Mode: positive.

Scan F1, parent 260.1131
94.0657 3 C6H8N+
100.0761 3 C5H10NO+
122.0603 4 C7H8NO+
124.0761 2 C7H10NO+
125.0600 3 C7H9O2+
136.0759 5 C8H10NO+
150.0551 3 C8H8NO2+
152.0708 19 C8H10NO2+
154.0865 11 C8H12NO2+
160.0970 9 C7H14NO3+
164.0710 4 C9H10NO2+
180.0661 3 C9H10NO3+
182.0816 13 C9H12NO3+
184.0967 2 C9H14NO3+
186.0764 6 C8H12NO4+
200.0920 7 C9H14NO4+
210.0761 4 C10H12NO4+
212.0922 4 C10H14NO4+
214.1075 29 C10H16NO4+
224.0919 11 C11H14NO4+
242.1026 4 C11H16NO5+
260.1129 100 C11H18NO6+ (precursor)
Best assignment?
C11H18NO6+; most likely C11H17NO6 as [M+H]+. No structure assigned. tR 1.3 min.

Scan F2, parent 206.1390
69.0705 4 C5H9+
71.0498 12 C4H7O+
74.0607 57 C3H8NO+
86.0970 14 C5H12N+
88.0762 8 C4H10NO+
97.0652 17 C6H9O+
98.0605 11 C5H8NO+
99.0445 66 C5H7O2+
100.0760 5 C5H10NO+
112.0760 11 C6H10NO+
113.0600 7 C6H9O2+
114.0554 7
115.0995 3
118.0865 85 C5H12NO2+
132.1020 15 C6H14NO2+
142.0864 6 C7H12NO2+
143.0704 4 C7H11O3+
156.0657 7
156.1021 4 C8H14NO2+
174.1126 20 C8H16NO3+
200.9661 4
206.1387 100 C9H20NO4+ (precursor)
What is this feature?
Ion formula C9H20NO4+; adduct and structure open. tR 1.2 min.

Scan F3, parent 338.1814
58.0658 12 C3H8N+
70.0657 7 C4H8N+
74.0607 28 C3H8NO+
84.0450 18 C4H6NO+
86.0606 8 C4H8NO+
87.0445 9 C4H7O2+
88.0762 15 C4H10NO+
98.0605 16 C5H8NO+
100.0760 7 C5H10NO+
102.0553 12 C4H8NO2+
112.0762 8 C6H10NO+
118.0866 21 C5H12NO2+
128.0710 9 C6H10NO2+
130.0865 17 C6H12NO2+
142.0864 11 C7H12NO2+
144.1021 8 C7H14NO2+
146.0813 21 C6H12NO3+
160.0969 100 C7H14NO3+
174.1132 7 C8H16NO3+
306.1551 39 C13H24NO7+
320.1208 9
320.1737 7
What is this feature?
Ion formula C14H28NO8+; adduct and structure open. tR 1.5 min.

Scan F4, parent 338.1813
58.0660 27 C3H8N+
70.0660 5 C4H8N+
74.0607 35 C3H8NO+
84.0815 6 C5H10N+
85.0290 12 C4H5O2+
86.0605 6 C4H8NO+
87.0445 9 C4H7O2+
88.0763 15 C4H10NO+
98.0606 15 C5H8NO+
102.0553 9 C4H8NO2+
112.0762 6 C6H10NO+
118.0866 42 C5H12NO2+
130.0866 17 C6H12NO2+
131.0705 8 C6H11O3+
142.0865 13 C7H12NO2+
144.1022 28 C7H14NO2+
146.0813 5 C6H12NO3+
160.0970 79 C7H14NO3+
288.1435 8
306.1548 32 C13H24NO7+
320.1703 31
338.1833 100 C14H28NO8+ (precursor)
What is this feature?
Ion formula C14H28NO8+; adduct and structure open. Class: Organooxygen compounds. tR 1.3 min.

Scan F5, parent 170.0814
55.0550 6 C4H7+
56.0503 5 C3H6N+
60.0452 22 C2H6NO+
69.0342 4 C4H5O+
82.0657 22 C5H8N+
83.0497 94 C5H7O+
84.0449 89 C4H6NO+
84.0813 4 C5H10N+
86.0606 22 C4H8NO+
92.0500 10 C6H6N+
93.0577 7
98.0605 16 C5H8NO+
100.0761 7 C5H10NO+
110.0604 38 C6H8NO+
111.0444 76 C6H7O2+
124.0760 6 C7H10NO+
126.0551 20 C6H8NO2+
128.0708 100 C6H10NO2+
138.0914 13
152.0706 14 C8H10NO2+
152.1069 6
170.0817 17 C8H12NO3+ (precursor)
Which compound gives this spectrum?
Ion formula C8H12NO3+; adduct and structure open. tR 1.2 min.

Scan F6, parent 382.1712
60.0452 8 C2H6NO+
84.0451 12 C4H6NO+
85.0289 4
88.0760 4
96.0447 6 C5H6NO+
97.0288 4 C5H5O2+
98.0606 11 C5H8NO+
100.0761 5 C5H10NO+
111.0442 5 C6H7O2+
116.0708 4 C5H10NO2+
126.0552 45 C6H8NO2+
129.0548 4 C6H9O3+
138.0551 100 C7H8NO2+
140.0710 4
144.0657 37 C6H10NO3+
160.0970 4
168.0657 36 C8H10NO3+
170.0812 3
186.0763 51 C8H12NO4+
190.1079 18 C8H16NO4+
204.0869 68 C8H14NO5+
270.0971 3
Best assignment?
C15H28NO10+; most likely C15H27NO10 as [M+H]+. No structure assigned. Class: Organooxygen compounds. tR 1.2 min.

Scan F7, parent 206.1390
71.0498 5 C4H7O+
74.0607 26 C3H8NO+
86.0970 100 C5H12N+
87.0446 6 C4H7O2+
88.0762 13 C4H10NO+
97.0654 6 C6H9O+
98.0605 9 C5H8NO+
99.0444 12 C5H7O2+
100.0760 5 C5H10NO+
102.0555 10 C4H8NO2+
103.0393 11 C4H7O3+
112.0762 10 C6H10NO+
114.0553 6
116.0533 6
118.0865 24 C5H12NO2+
132.1021 13 C6H14NO2+
136.0618 8 C4H10NO4+
142.0862 9 C7H12NO2+
156.1023 8 C8H14NO2+
174.1127 20 C8H16NO3+
200.9664 8
206.1380 42 C9H20NO4+ (precursor)
What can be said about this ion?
Ion formula C9H20NO4+; adduct and structure open. tR 1.3 min.

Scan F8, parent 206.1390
59.0499 3
60.0452 4 C2H6NO+
71.0498 4
73.0528 5
74.0606 6 C3H8NO+
87.0445 3
88.0762 100 C4H10NO+
98.0604 4
99.0446 5 C5H7O2+
100.0761 4 C5H10NO+
102.0554 5 C4H8NO2+
104.0709 3
112.0760 2
113.0601 16 C6H9O2+
116.0536 3
118.0866 4 C5H12NO2+
132.1021 66 C6H14NO2+
166.0456 3
174.1126 7 C8H16NO3+
178.0456 5
200.9668 3
206.1407 26 C9H20NO4+ (precursor)
Which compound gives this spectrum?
Ion formula C9H20NO4+; adduct and structure open. tR 1.5 min.

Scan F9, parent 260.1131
94.0656 3 C6H8N+
100.0760 3 C5H10NO+
122.0603 5 C7H8NO+
124.0760 3 C7H10NO+
125.0600 3 C7H9O2+
136.0757 5 C8H10NO+
150.0551 3 C8H8NO2+
152.0706 21 C8H10NO2+
154.0863 11 C8H12NO2+
160.0969 9 C7H14NO3+
164.0706 4 C9H10NO2+
180.0657 3 C9H10NO3+
182.0813 13 C9H12NO3+
184.0971 2 C9H14NO3+
186.0762 6 C8H12NO4+
200.0919 7 C9H14NO4+
210.0762 4 C10H12NO4+
212.0917 4 C10H14NO4+
214.1075 33 C10H16NO4+
224.0917 10 C11H14NO4+
242.1018 4
260.1127 100 C11H18NO6+ (precursor)
Annotation?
C11H18NO6+; most likely C11H17NO6 as [M+H]+. No structure assigned. Class: Carboxylic acids and derivatives. tR 1.2 min.

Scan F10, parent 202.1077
60.0452 18 C2H6NO+
75.0447 73 C3H7O2+
83.0498 23 C5H7O+
84.0450 100 C4H6NO+
96.0812 27 C6H10N+
97.0653 43 C6H9O+
98.0606 31 C5H8NO+
99.0445 56 C5H7O2+
100.0762 22 C5H10NO+
102.0918 27 C5H12NO+
110.0604 21 C6H8NO+
111.0444 29 C6H7O2+
124.0760 30 C7H10NO+
125.0600 73 C7H9O2+
126.0552 33 C6H8NO2+
128.0708 50 C6H10NO2+
142.0864 70 C7H12NO2+
143.0707 20 C7H11O3+
166.0864 25 C9H12NO2+
170.0813 33 C8H12NO3+
184.0970 19 C9H14NO3+
202.1071 78 C9H16NO4+ (precursor)
Identity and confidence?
Ion formula C9H16NO4+; adduct and structure open. tR 1.4 min.

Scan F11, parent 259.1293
70.0658 15 C4H8N+
84.0449 9 C4H6NO+
86.0606 3 C4H8NO+
98.0606 6 C5H8NO+
110.0604 7 C6H8NO+
111.0445 3 C6H7O2+
114.0553 3 C5H8NO2+
116.0710 40 C5H10NO2+
128.0710 3 C6H10NO2+
140.0708 2 C7H10NO2+
144.0659 5 C6H10NO3+
155.0340 3 C7H7O4+
184.0844 10 C8H12N2O3+•
185.0923 7 C8H13N2O3+
199.1082 6 C9H15N2O3+
212.0791 3
213.0879 8 C9H13N2O4+
223.1082 4 C11H15N2O3+
241.1184 9 C11H17N2O4+
242.1020 8
244.1055 21 C10H16N2O5+•
259.1286 100 C11H19N2O5+ (precursor)
Identity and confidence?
C11H19N2O5+; most likely C11H18N2O5 as [M+H]+. No structure assigned. tR 1.4 min.

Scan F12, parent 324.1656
60.0452 22 C2H6NO+
72.0451 19 C3H6NO+
74.0606 41 C3H8NO+
82.0659 9 C5H8N+
84.0450 39 C4H6NO+
85.0291 18 C4H5O2+
87.0446 19 C4H7O2+
88.0764 11 C4H10NO+
98.0606 21 C5H8NO+
100.0762 9 C5H10NO+
104.0710 13 C4H10NO2+
116.0709 22 C5H10NO2+
128.0708 20 C6H10NO2+
130.0865 61 C6H12NO2+
131.0709 9 C6H11O3+
146.0813 100 C6H12NO3+
162.0763 42 C6H12NO4+
256.1176 12
260.1125 9
274.1292 22 C12H20NO6+
292.1393 81 C12H22NO7+
306.1543 40
Annotation?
Ion formula C13H26NO8+; adduct and structure open. tR 1.2 min.

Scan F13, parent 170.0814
60.0452 9 C2H6NO+
69.0342 5 C4H5O+
82.0657 17 C5H8N+
83.0497 29 C5H7O+
84.0449 19 C4H6NO+
86.0606 10 C4H8NO+
92.0500 20 C6H6N+
93.0577 16 C6H7N+•
96.0448 7 C5H6NO+
98.0605 7 C5H8NO+
100.0762 11 C5H10NO+
110.0605 42 C6H8NO+
110.0968 9
111.0444 60 C6H7O2+
124.0760 8 C7H10NO+
126.0551 5 C6H8NO2+
128.0708 100 C6H10NO2+
138.0552 6 C7H8NO2+
138.0915 9
146.9967 5
152.0703 10 C8H10NO2+
164.9847 5
Best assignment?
Ion formula C8H12NO3+; adduct and structure open. tR 1.4 min.

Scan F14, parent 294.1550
74.0607 13 C3H8NO+
84.0449 14 C4H6NO+
85.0289 9 C4H5O2+
86.0607 9 C4H8NO+
110.0606 13 C6H8NO+
111.0443 10 C6H7O2+
116.0710 10 C5H10NO2+
126.0552 10 C6H8NO2+
128.0708 26 C6H10NO2+
134.0604 14 C8H8NO+
139.0395 9 C7H7O3+
146.0813 13 C6H12NO3+
152.0704 12 C8H10NO2+
160.0970 16 C7H14NO3+
170.0816 9
184.0969 10 C9H14NO3+
194.0811 12 C10H12NO3+
212.0915 16 C10H14NO4+
226.1071 14
244.1181 47 C11H18NO5+
262.1288 100 C11H20NO6+
276.1447 23 C12H22NO6+
Identity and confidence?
C12H24NO7+; most likely C12H23NO7 as [M+H]+. No structure assigned. tR 1.1 min.

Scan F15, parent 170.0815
55.0551 2
60.0452 5
82.0657 13 C5H8N+
83.0497 28 C5H7O+
84.0450 13
84.0813 2
86.0606 10
92.0499 4 C6H6N+
93.0576 3
96.0449 3
98.0605 8 C5H8NO+
100.0761 3 C5H10NO+
110.0604 18 C6H8NO+
111.0444 69 C6H7O2+
124.0760 3
126.0552 4
128.0708 100 C6H10NO2+
152.0706 6 C8H10NO2+
170.0816 8 C8H12NO3+ (precursor)
What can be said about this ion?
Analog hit: 2-Acetamidophenol | CC(=O)Nc1ccccc1O | [M+H]+ | delta +18.0106 | +H2O. Ion formula C8H12NO3+. Likely change: water added: a hydrated form, or a less dehydrated ion of the same compound. The scaffold is a hypothesis. tR 1.5 min.

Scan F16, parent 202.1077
60.0452 16 C2H6NO+
75.0447 84 C3H7O2+
83.0497 17 C5H7O+
84.0450 100 C4H6NO+
97.0653 20 C6H9O+
98.0605 16 C5H8NO+
99.0445 56 C5H7O2+
100.0761 9 C5H10NO+
101.0603 7 C5H9O2+
102.0918 7 C5H12NO+
110.0604 9 C6H8NO+
111.0445 18 C6H7O2+
119.0706 9 C5H11O3+
124.0760 11 C7H10NO+
125.0599 17 C7H9O2+
126.0552 7 C6H8NO2+
128.0708 11 C6H10NO2+
142.0865 25 C7H12NO2+
143.0706 15 C7H11O3+
170.0811 7 C8H12NO3+
184.0970 8 C9H14NO3+
202.1074 40 C9H16NO4+ (precursor)
Which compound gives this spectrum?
Ion formula C9H16NO4+; adduct and structure open. tR 1.5 min.

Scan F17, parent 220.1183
60.0452 21 C2H6NO+
80.0268 35 C5H4O+•
83.0498 12 C5H7O+
84.0450 21 C4H6NO+
85.0655 11 C5H9O+
86.0606 14 C4H8NO+
88.0762 23 C4H10NO+
110.0603 15 C6H8NO+
111.0444 44 C6H7O2+
112.0761 30 C6H10NO+
114.0553 13 C5H8NO2+
116.0710 11 C5H10NO2+
120.0578 100 C8H8O+•
123.1173 11
126.0552 34 C6H8NO2+
128.0709 90 C6H10NO2+
132.1021 30 C6H14NO2+
156.1020 11 C8H14NO2+
170.0813 98 C8H12NO3+
188.0922 20 C8H14NO4+
202.1233 10
214.9799 10
Best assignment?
C9H18NO5+; most likely C9H17NO5 as [M+H]+. No structure assigned. tR 1.5 min.

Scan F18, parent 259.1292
70.0658 39 C4H8N+
84.0450 14 C4H6NO+
98.0605 8 C5H8NO+
102.0553 3
110.0606 3
111.0443 3
112.0762 4
116.0709 5 C5H10NO2+
126.0552 3
130.0500 5 C5H8NO3+
130.0865 100 C6H12NO2+
138.0555 3
144.0656 3
184.0845 7
185.0916 8
199.1089 5 C9H15N2O3+
213.0873 7 C9H13N2O4+
223.1083 4
241.1181 9
242.1022 19 C11H16NO5+
244.1055 17 C10H16N2O5+•
259.1289 85 C11H19N2O5+ (precursor)
Identity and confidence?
C11H19N2O5+; most likely C11H18N2O5 as [M+H]+. No structure assigned. tR 1.5 min.

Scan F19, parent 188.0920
56.0502 5 C3H6N+
60.0452 22 C2H6NO+
69.0342 6 C4H5O+
70.0658 9 C4H8N+
72.0451 16 C3H6NO+
83.0497 21 C5H7O+
84.0450 100 C4H6NO+
85.0289 23 C4H5O2+
86.0606 23 C4H8NO+
87.0446 9 C4H7O2+
97.0288 5 C5H5O2+
110.0604 36 C6H8NO+
111.0444 25 C6H7O2+
112.0763 5 C6H10NO+
114.0553 5 C5H8NO2+
126.0552 22 C6H8NO2+
128.0708 72 C6H10NO2+
129.0549 12 C6H9O3+
146.0813 58 C6H12NO3+
152.0707 8 C8H10NO2+
170.0813 23 C8H12NO3+
188.0920 50 C8H14NO4+ (precursor)
What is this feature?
Ion formula C8H14NO4+; adduct and structure open. Class: Organooxygen compounds. Possibly formed in the source. tR 1.2 min.

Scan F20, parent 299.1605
70.0658 1 C4H8N+
75.0449 2 C3H7O2+
83.0495 1 C5H7O+
84.0812 1 C5H10N+
110.0602 1 C6H8NO+
138.0550 2 C7H8NO2+
138.0914 2 C8H12NO+
193.0975 1 C10H13N2O2+
224.1156 10 C11H16N2O3+•
225.0910 2
225.1237 14 C11H17N2O3+
231.1135 2 C13H15N2O2+
239.1035 1 C11H15N2O4+
239.1389 10 C12H19N2O3+
252.1106 23 C12H16N2O4+•
253.1186 12 C12H17N2O4+
263.1385 1
267.1345 2 C13H19N2O4+
281.1130 3
281.1507 2 C14H21N2O4+
284.1368 14 C13H20N2O5+•
299.1605 100 C14H23N2O5+ (precursor)
Which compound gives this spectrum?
C14H23N2O5+; most likely C14H22N2O5 as [M+H]+. No structure assigned. tR 1.5 min.

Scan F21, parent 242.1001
70.0657 2 C4H8N+
72.0815 2 C4H10N+
74.0606 2 C3H8NO+
84.0449 1 C4H6NO+
85.0765 2
110.0601 2 C6H8NO+
114.0918 3 C6H12NO+
129.1025 5
136.0753 2 C8H10NO+
150.0545 2 C8H8NO2+
152.0706 3 C8H10NO2+
162.0548 2
164.0710 4 C9H10NO2+
168.0656 2 C8H10NO3+
182.0808 5 C9H12NO3+
182.1176 2
198.1604 4
210.0761 4
218.9836 2
224.0900 6 C9H15NNaO4+
224.1284 2
242.1001 100 C9H17NNaO5+ (precursor)
Annotation?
C9H17NNaO5+; most likely C9H17NO5 as [M+Na]+. No structure assigned. Class: Organooxygen compounds. This ion alone may not settle the call. tR 1.2 min.

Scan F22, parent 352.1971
74.0608 36 C3H8NO+
83.0497 8 C5H7O+
84.0449 11 C4H6NO+
84.0814 9 C5H10N+
85.0288 8 C4H5O2+
87.0446 10 C4H7O2+
88.0763 22 C4H10NO+
98.0605 38 C5H8NO+
100.0761 14 C5H10NO+
102.0554 8 C4H8NO2+
112.0760 13 C6H10NO+
116.0708 16 C5H10NO2+
118.0864 31 C5H12NO2+
130.0863 10 C6H12NO2+
132.1021 23 C6H14NO2+
142.0865 27 C7H12NO2+
156.1021 11 C8H14NO2+
160.0969 35 C7H14NO3+
174.1127 100 C8H16NO3+
320.1702 20
334.0927 9
334.1377 7
Best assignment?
C15H30NO8+; most likely C15H29NO8 as [M+H]+. No structure assigned. tR 1.5 min.

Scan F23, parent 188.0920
60.0452 19 C2H6NO+
69.0342 25 C4H5O+
72.0451 9 C3H6NO+
82.0658 10 C5H8N+
83.0498 23 C5H7O+
84.0450 92 C4H6NO+
85.0290 13 C4H5O2+
86.0606 12 C4H8NO+
97.0289 20 C5H5O2+
110.0604 19 C6H8NO+
111.0445 50 C6H7O2+
112.0761 24 C6H10NO+
114.0554 17 C5H8NO2+
116.0710 13 C5H10NO2+
126.0552 34 C6H8NO2+
128.0709 100 C6H10NO2+
129.0549 22 C6H9O3+
130.0865 46 C6H12NO2+
140.0707 11 C7H10NO2+
146.0813 10 C6H12NO3+
170.0814 37 C8H12NO3+
188.0921 47 C8H14NO4+ (precursor)
Which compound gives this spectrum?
Ion formula C8H14NO4+; adduct and structure open. tR 1.5 min.

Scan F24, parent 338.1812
58.0659 25 C3H8N+
70.0658 8 C4H8N+
74.0607 47 C3H8NO+
84.0448 8 C4H6NO+
85.0290 10 C4H5O2+
86.0606 8 C4H8NO+
87.0445 14 C4H7O2+
88.0762 15 C4H10NO+
98.0605 24 C5H8NO+
102.0554 13 C4H8NO2+
112.0760 8 C6H10NO+
118.0866 52 C5H12NO2+
130.0863 20 C6H12NO2+
142.0864 16 C7H12NO2+
144.1022 27 C7H14NO2+
146.0812 11 C6H12NO3+
160.0970 100 C7H14NO3+
174.1123 14 C8H16NO3+
288.1440 12
306.1548 54 C13H24NO7+
320.1704 34 C14H26NO7+
338.1836 80 C14H28NO8+ (precursor)
Identity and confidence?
C14H28NO8+; most likely C14H27NO8 as [M+H]+. No structure assigned. Class: Organooxygen compounds. tR 1.2 min.

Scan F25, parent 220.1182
60.0452 29 C2H6NO+
72.0450 16 C3H6NO+
83.0498 19 C5H7O+
84.0450 22 C4H6NO+
85.0290 19 C4H5O2+
86.0606 24 C4H8NO+
88.0762 17 C4H10NO+
98.0969 17 C6H12N+
100.0761 15 C5H10NO+
102.0554 16 C4H8NO2+
110.0605 55 C6H8NO+
111.0444 25 C6H7O2+
112.0761 35 C6H10NO+
126.0553 14 C6H8NO2+
126.0917 16 C7H12NO+
128.0709 78 C6H10NO2+
146.0813 51 C6H12NO3+
152.0709 27 C8H10NO2+
156.1019 22 C8H14NO2+
170.0813 42 C8H12NO3+
188.0920 100 C8H14NO4+
188.1281 42
What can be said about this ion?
C9H18NO5+; most likely C9H17NO5 as [M+H]+. No structure assigned. tR 1.2 min.

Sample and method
Source given for the study: dissolved organic matter
Instrument: Q Exactive Plus
Preparation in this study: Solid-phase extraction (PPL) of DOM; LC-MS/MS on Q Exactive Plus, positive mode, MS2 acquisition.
Material: dissolved organic matter, PPL extract
Study: NIOZ data for DOM interlaboratory study
Keywords: NIOZ DOM interlaboratory study data
